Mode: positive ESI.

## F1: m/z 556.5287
- 95.085	5 "C7H11+"
- 97.101	3
- 109.101	4
- 123.117	2
- 239.237	3
- 252.268	4
- 256.263	18 "C16H34NO+"
- 264.268	41 "C18H34N+"
- 265.252	16 "C18H33O+"
- 270.278	2
- 282.279	65 "C18H36NO+"
- 300.289	71 "C18H38NO2+"
- 318.300	29 "C18H40NO3+"
- 520.508	20 "C34H66NO2+ loss of 2 H2O"
- 525.472	2
- 538.518	100 "C34H68NO3+ loss of H2O"
Call: C34H70NO4+; most likely C34H69NO4 as [M+H]+. No structure assigned. Likely class: Sphingolipids. Retention 48.3 min.

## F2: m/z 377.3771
- 95.086	13 "C7H11+"
- 97.065	9 "C6H9O+"
- 97.101	15 "C7H13+"
- 107.085	9 "C8H11+"
- 109.101	24 "C8H13+"
- 111.080	4 "C7H11O+"
- 111.117	13 "C8H15+"
- 121.101	12 "C9H13+"
- 123.117	29 "C9H15+"
- 125.096	13 "C8H13O+"
- 125.132	5 "C9H17+"
- 135.117	5 "C10H15+"
- 137.132	11 "C10H17+"
- 139.112	5 "C9H15O+"
- 149.132	11 "C11H17+"
- 151.148	7 "C11H19+"
- 163.148	6 "C12H19+"
- 167.143	18 "C11H19O+"
- 177.164	5 "C13H21+"
- 191.179	11 "C14H23+ loss of C12H26O"
- 359.367	8 "C26H47+ loss of H2O"
- 377.380	100 "precursor"
Call: Tentative composition C26H49O+. Retention 48.4 min.

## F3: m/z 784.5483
- 110.021	2
- 120.966	11
- 125.000	2
- 184.073	100 "C5H15NO4P+"
- 185.077	6
- 186.077	3
- 207.998	79
- 577.518	22 "C37H69O4+"
- 599.501	8 "C39H67O4+ loss of C4H12NO5P"
Call: C43H79NO9P+; most likely C43H78NO9P as [M+H]+. No structure assigned. Likely class: Glycerophospholipids. Retention 50.8 min.

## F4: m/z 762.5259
- 125.000	3
- 184.073	100 "C5H15NO4P+"
- 185.077	11
- 186.077	5
- 577.518	12 "C37H69O4+ loss of C3H8NO6P"
Call: C40H77NO10P+; most likely C40H76NO10P as [M+H]+. No structure assigned. Likely class: Glycerophospholipids. Retention 52.8 min.

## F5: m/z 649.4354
- 135.080	3
- 191.143	4
- 359.177	4
- 387.208	3
- 415.239	12 "C25H36O3P+"
- 471.301	3
- 481.249	12 "C29H38O4P+ loss of C12H24"
- 537.312	100 "C33H46O4P+ loss of C8H16"
- 593.374	46 "C37H54O4P+ loss of C4H8"
- 649.436	8 "precursor"
Call: C41H62O4P+; most likely C41H61O4P as [M+H]+. No structure assigned. Likely class: Benzene and substituted derivatives. Retention 54.4 min.

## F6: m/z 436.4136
- 111.044	100 "C6H7O2+"
- 326.378	82 "C22H48N+ loss of C6H6O2"
- 436.414	12 "precursor"
Call: C28H54NO2+; most likely C28H53NO2 as [M+H]+. No structure assigned. Retention 54.7 min.
Ranked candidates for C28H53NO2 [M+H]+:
- CCCCCCCCCCCCCCCCCCCCCCNCc1ccc(CO)o1 (in silico): 0.23
- something else: 0.77

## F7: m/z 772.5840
- 184.076	100 "C12H10NO+"
- 336.372	3
- 339.379	14
- 365.424	2
- 434.397	8 "C28H52NO2+"
- 631.774	4
- 754.783	7
Call: C43H83NO8P+; most likely C43H82NO8P as [M+H]+. No structure assigned. Likely class: Glycerophospholipids. Retention 54.9 min.

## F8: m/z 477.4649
- 95.086	72 "C7H11+"
- 97.101	52 "C7H13+"
- 109.101	100 "C8H13+"
- 111.117	48 "C8H15+"
- 113.060	23 "C6H9O2+"
- 121.101	16 "C9H13+"
- 123.117	97 "C9H15+"
- 125.132	17 "C9H17+"
- 137.096	17 "C9H13O+"
- 137.132	99 "C10H17+"
- 141.091	19 "C8H13O2+"
- 151.148	44 "C11H19+"
- 165.127	24 "C11H17O+"
- 165.164	34 "C12H21+"
- 179.143	18 "C12H19O+"
- 179.179	29 "C13H23+"
- 183.138	51 "C11H19O2+"
- 189.163	16 "C14H21+"
- 221.190	16 "C15H25O+"
- 249.221	16 "C17H29O+"
- 459.455	34 "C32H59O+ loss of H2O"
- 477.461	39 "precursor"
Call: The ion is C32H61O2+. Retention 57.5 min.

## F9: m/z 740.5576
- 91.054	10 "C7H7+"
- 93.070	29 "C7H9+"
- 95.086	43 "C7H11+"
- 97.101	6 "C7H13+"
- 105.070	8 "C8H9+"
- 107.085	22 "C8H11+"
- 109.101	24 "C8H13+"
- 119.086	8 "C9H11+"
- 121.101	21 "C9H13+"
- 123.117	8 "C9H15+"
- 131.085	9 "C10H11+"
- 133.101	8 "C10H13+"
- 135.117	16 "C10H15+"
- 145.101	7 "C11H13+"
- 149.132	6 "C11H17+"
- 266.284	52 "C18H36N+"
- 363.289	6 "C23H39O3+"
- 364.260	23 "C18H39NO4P+"
- 370.404	15 "C24H52NO+"
- 371.407	7
- 377.304	100 "C24H41O3+"
- 391.321	6 "C25H43O3+"
Call: The ion is C42H79NO7P+. Likely class: Glycerophospholipids. Retention 58.7 min.

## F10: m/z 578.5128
- 95.086	13 "C7H11+"
- 97.101	7 "C7H13+"
- 109.101	16 "C8H13+"
- 123.080	10 "C8H11O+"
- 123.117	7 "C9H15+"
- 125.096	10 "C8H13O+"
- 141.091	7 "C8H13O2+"
- 151.148	11 "C11H19+"
- 153.091	92 "C9H13O2+"
- 169.086	7 "C9H13O3+"
- 179.070	7 "C10H11O3+"
- 179.143	13 "C12H19O+"
- 197.153	9 "C12H21O2+"
- 209.153	100 "C13H21O2+"
- 296.331	7 "C20H42N+"
- 324.362	8 "C22H46N+"
- 326.378	41 "C22H48N+"
- 352.357	15 "C23H46NO+"
- 382.368	69 "C24H48NO2+ loss of C12H20O2"
- 448.378	10 "C28H50NO3+ loss of C8H18O"
- 504.440	22 "C32H58NO3+ loss of C4H10O"
- 560.618	8
Call: The ion is C36H68NO4+. Retention 60.4 min.

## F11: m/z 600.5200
- 95.085	51 "C7H11+"
- 97.101	8 "C7H13+"
- 109.101	56 "C8H13+"
- 123.117	13 "C9H15+"
- 127.112	36 "C8H15O+"
- 132.138	9
- 155.143	6 "C10H19O+"
- 165.163	7 "C12H21+"
- 183.174	41 "C12H23O+"
- 224.236	3
- 236.237	36 "C16H30N+"
- 252.268	5 "C17H34N+"
- 254.248	6 "C16H32NO+"
- 262.252	12 "C18H32N+"
- 264.268	36 "C18H34N+"
- 282.279	5 "C18H36NO+"
- 383.315	100 "C23H43O4+"
- 411.345	8 "C25H47O4+ loss of C10H23NO2"
- 439.377	45 "C27H51O4+ loss of C8H19NO2"
- 468.514	9 "C31H66NO+ loss of C4H4O5"
- 469.516	37
- 581.633	5
Call: The ion is C35H70NO6+. Likely class: Glycerolipids. Retention 60.5 min.

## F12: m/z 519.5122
- 95.085	87 "C7H11+"
- 97.101	43 "C7H13+"
- 107.085	14 "C8H11+"
- 109.101	100 "C8H13+"
- 111.117	29 "C8H15+"
- 113.060	23 "C6H9O2+"
- 121.101	17 "C9H13+"
- 123.080	12 "C8H11O+"
- 123.117	89 "C9H15+"
- 135.117	13 "C10H15+"
- 137.096	20 "C9H13O+"
- 137.132	81 "C10H17+"
- 141.091	12 "C8H13O2+"
- 149.132	12 "C11H17+"
- 151.111	11 "C10H15O+"
- 151.148	36 "C11H19+"
- 163.148	10 "C12H19+"
- 165.127	15 "C11H17O+"
- 165.163	21 "C12H21+"
- 179.143	12 "C12H19O+"
- 179.179	17 "C13H23+"
- 183.138	17 "C11H19O2+"
Call: Tentative composition C35H67O2+. Retention 61.0 min.

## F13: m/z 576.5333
- 95.086	1
- 109.101	2 "C8H13+"
- 123.117	2
- 149.132	1
- 195.138	4 "C12H19O2+"
- 340.393	46 "C23H50N+"
- 366.372	2 "C24H48NO+"
- 474.467	1
- 502.461	9 "C33H60NO2+ loss of C4H10O"
- 520.474	2 "C33H62NO3+ loss of C4H8"
- 530.529	15 "C36H68NO+ loss of CH2O2"
- 558.524	26 "C37H68NO2+ loss of H2O"
- 576.537	100 "precursor"
Call: C37H70NO3+; most likely C37H69NO3 as [M+H]+. No structure assigned. Retention 61.0 min.

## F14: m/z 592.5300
- 197.153	3 "C12H21O2+"
- 340.393	8 "C23H50N+"
- 366.373	12 "C24H48NO+"
- 396.383	62 "C25H50NO2+ loss of C12H20O2"
- 518.456	3 "C33H60NO3+ loss of C4H10O"
- 535.463	7
- 536.466	11 "C33H62NO4+ loss of C4H8"
- 574.517	2
- 592.530	100 "precursor"
Call: Tentative composition C37H70NO4+. Retention 62.4 min.

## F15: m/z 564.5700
- 95.085	6 "C7H11+"
- 97.101	5 "C7H13+"
- 109.101	6 "C8H13+"
- 111.117	3
- 123.117	5 "C9H15+"
- 137.132	2
- 265.252	13 "C18H33O+"
- 267.268	11 "C18H35O+"
- 284.295	2
- 284.331	3
- 298.310	7 "C19H40NO+"
- 508.428	5
- 536.575	95 "C36H74NO+ loss of CO"
- 546.563	5 "C37H72NO+ loss of H2O"
- 564.568	100 "precursor"
Call: The ion is C37H74NO2+. Retention 62.5 min.

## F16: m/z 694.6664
- 95.086	10 "C7H11+"
- 97.101	8 "C7H13+"
- 109.101	6 "C8H13+"
- 121.101	5 "C9H13+"
- 264.268	31 "C18H34N+"
- 265.252	11 "C18H33O+"
- 282.279	47 "C18H36NO+"
- 292.300	27 "C20H38N+"
- 293.284	7 "C20H37O+"
- 300.289	51 "C18H38NO2+"
- 310.310	35 "C20H40NO+"
- 318.300	19 "C18H40NO3+"
- 321.315	6 "C22H41O+"
- 323.331	18 "C22H43O+"
- 324.334	9
- 328.320	34 "C20H42NO2+"
- 337.309	6 "C22H41O2+"
- 338.313	5
- 346.332	13 "C20H44NO3+"
- 356.388	12 "C23H50NO+"
- 658.649	26 "C44H84NO2+ loss of 2 H2O"
- 676.658	100 "C44H86NO3+ loss of H2O"
Call: C44H88NO4+; most likely C44H87NO4 as [M+H]+. No structure assigned. Likely class: Sphingolipids. Retention 62.9 min.

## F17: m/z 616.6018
- 250.253	8 "C17H32N+"
- 252.269	15 "C17H34N+"
- 264.269	100 "C18H34N+"
- 282.279	21 "C18H36NO+"
- 598.593	3
- 616.600	6 "precursor"
Call: The ion is C41H78NO2+. Likely class: Sphingolipids. Retention 63.3 min.

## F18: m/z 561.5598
- 95.086	67 "C7H11+"
- 97.101	59 "C7H13+"
- 109.101	100 "C8H13+"
- 111.117	50 "C8H15+"
- 113.060	19 "C6H9O2+"
- 121.101	18 "C9H13+"
- 123.117	93 "C9H15+"
- 125.132	21 "C9H17+"
- 135.117	15 "C10H15+"
- 137.096	15 "C9H13O+"
- 137.132	82 "C10H17+"
- 141.091	14 "C8H13O2+"
- 149.132	13 "C11H17+"
- 151.148	41 "C11H19+"
- 155.107	20 "C9H15O2+"
- 163.148	14 "C12H19+"
- 165.127	17 "C11H17O+"
- 165.164	30 "C12H21+"
- 179.179	19 "C13H23+"
- 183.138	26 "C11H19O2+"
- 523.563	15
- 543.549	22 "C38H71O+ loss of H2O"
Call: Tentative composition C38H73O2+. Retention 63.6 min.

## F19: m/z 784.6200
- 95.086	11 "C7H11+"
- 97.101	7 "C7H13+"
- 107.085	3
- 109.101	9 "C8H13+"
- 111.117	4
- 121.101	5 "C9H13+"
- 123.117	4 "C9H15+"
- 135.117	5 "C10H15+"
- 184.073	36 "C5H15NO4P+"
- 266.285	4
- 292.300	6 "C20H38N+"
- 294.315	8 "C20H40N+"
- 319.299	3
- 321.314	4 "C22H41O+"
- 339.290	8 "C21H39O3+"
- 364.261	9
- 367.321	3
- 390.276	15
- 392.292	16
- 393.336	100 "C25H45O3+"
- 395.352	92 "C25H47O3+"
- 421.367	50 "C27H49O3+"
Call: The ion is C45H87NO7P+. Likely class: Glycerophospholipids. Retention 63.9 min.

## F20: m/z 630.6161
- 95.086	4
- 109.101	2
- 121.101	2
- 252.268	13 "C17H34N+"
- 253.272	8
- 264.268	100 "C18H34N+"
- 265.272	72
- 282.279	23 "C18H36NO+"
- 283.282	15
- 613.611	5
- 630.616	3 "precursor"
Call: The ion is C42H80NO2+. Likely class: Sphingolipids. Retention 64.2 min.

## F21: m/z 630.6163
- 95.086	2
- 109.101	2
- 121.101	2
- 135.117	2
- 236.237	5 "C16H30N+"
- 250.252	12 "C17H32N+"
- 252.268	11 "C17H34N+"
- 262.253	100 "C18H32N+"
- 264.268	85 "C18H34N+"
- 280.263	19 "C18H34NO+"
- 282.279	16 "C18H36NO+"
- 290.283	5 "C20H36N+"
- 368.389	2
- 612.607	5 "C42H78NO+ loss of H2O"
- 630.612	6 "precursor"
Call: Lipid: Cer 42:2;O2 (C42H81NO3, [M+H-H2O]+). Retention 64.8 min.

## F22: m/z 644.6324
- 252.268	13 "C17H34N+"
- 264.269	100 "C18H34N+"
- 278.284	5 "C19H36N+"
- 282.279	22 "C18H36NO+"
- 292.300	8 "C20H38N+"
- 626.623	3
- 644.627	3 "precursor"
Call: Head-group and chain ions give ceramide: Cer 18:1;O2/25:1, C43H83NO3, [M+H-H2O]+. Retention 65.1 min.

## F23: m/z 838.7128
- 95.086	2
- 146.982	6
- 184.073	28
- 207.997	12
- 252.268	21 "C17H34N+"
- 264.268	100 "C18H34N+"
- 282.279	8 "C18H36NO+"
- 292.299	2
- 412.416	3
- 631.564	2
- 646.653	2
- 653.550	2
- 654.611	4
- 655.618	30
- 658.648	10 "C44H84NO2+ loss of C6H12O6"
- 660.664	8 "C44H86NO2+ loss of C6H10O6"
- 676.662	2
- 761.502	2
- 773.543	6
- 779.612	14
Call: hexosylceramide; HexCer 18:1;O2/26:1; C50H95NO8; [M+H]+. Double-bond positions are not determined. Retention 65.3 min.

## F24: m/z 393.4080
- 95.086	31 "C7H11+"
- 97.101	15 "C7H13+"
- 99.081	1
- 99.117	1
- 109.101	23 "C8H13+"
- 111.117	8 "C8H15+"
- 123.117	14 "C9H15+"
- 125.132	3 "C9H17+"
- 137.132	6 "C10H17+"
- 139.148	1
- 151.148	2 "C11H19+"
- 165.163	1 "C12H21+"
- 179.179	1
- 294.315	2
- 295.318	1
- 305.319	2 "C22H41+ loss of C5H12O"
- 323.330	3 "C22H43O+ loss of C5H10"
- 375.398	9 "C27H51+ loss of H2O"
- 393.408	100 "precursor"
Call: C27H53O+; most likely C27H52O as [M+H]+. No structure assigned. Retention 65.4 min.
Ranked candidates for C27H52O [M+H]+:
- heptacos-18-en-2-one, CCCCCCCCC=CCCCCCCCCCCCCCCCC(C)=O: 0.09
- CCCCCCCCC=CCCCCCCCCCCCC(=O)CCCCC (in silico): 0.04
- heptacos-18-en-10-one, CCCCCCCCC=CCCCCCCCC(=O)CCCCCCCCC: 0.03
- CCCCCCCCC=CCCCCCCCCCCCCCC(=O)CCC (in silico): 0.03
- something else: 0.81

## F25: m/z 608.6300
- 95.086	3
- 97.101	4 "C7H13+"
- 109.101	3
- 123.117	3
- 253.252	9 "C17H33O+"
- 255.232	4 "C16H31O2+"
- 268.300	23 "C18H38N+"
- 284.294	6 "C18H38NO+"
- 285.298	3
- 286.311	5 "C18H40NO+"
- 296.331	3
- 298.274	14 "C18H36NO2+"
- 311.295	3
- 312.326	3
- 323.331	9 "C22H43O+"
- 324.330	3
- 324.360	6 "C22H46N+"
- 340.357	8 "C22H46NO+"
- 354.337	8 "C22H44NO2+"
- 552.460	3
- 562.591	3
- 590.623	100 "C40H80NO+ loss of H2O"
Call: C40H82NO2+; most likely C40H81NO2 as [M+H]+. No structure assigned. Likely class: Fatty Acyls. Retention 66.0 min.
Ranked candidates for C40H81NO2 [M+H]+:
- N-[(2S,3R)-3-hydroxyoctadecan-2-yl]docosanamide, CCCCCCCCCCCCCCCCCCCCCC(=O)NC(C)C(O)CCCCCCCCCCCCCCC: 0.30
- CCCCCCCCCCCCCCCCCCCCCC(=O)NC(CO)CCCCCCCCCCCCCCCC (in silico): 0.05
- something else: 0.65

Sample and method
Organism or sample type: Homo sapiens
Mass spectrometer: LTQ Orbitrap Velos
Study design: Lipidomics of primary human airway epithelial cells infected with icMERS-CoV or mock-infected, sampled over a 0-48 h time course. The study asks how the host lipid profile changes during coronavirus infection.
Treatment: icMERS-CoV infection
Time: 24 h
Material: primary human airway epithelial cells
Method: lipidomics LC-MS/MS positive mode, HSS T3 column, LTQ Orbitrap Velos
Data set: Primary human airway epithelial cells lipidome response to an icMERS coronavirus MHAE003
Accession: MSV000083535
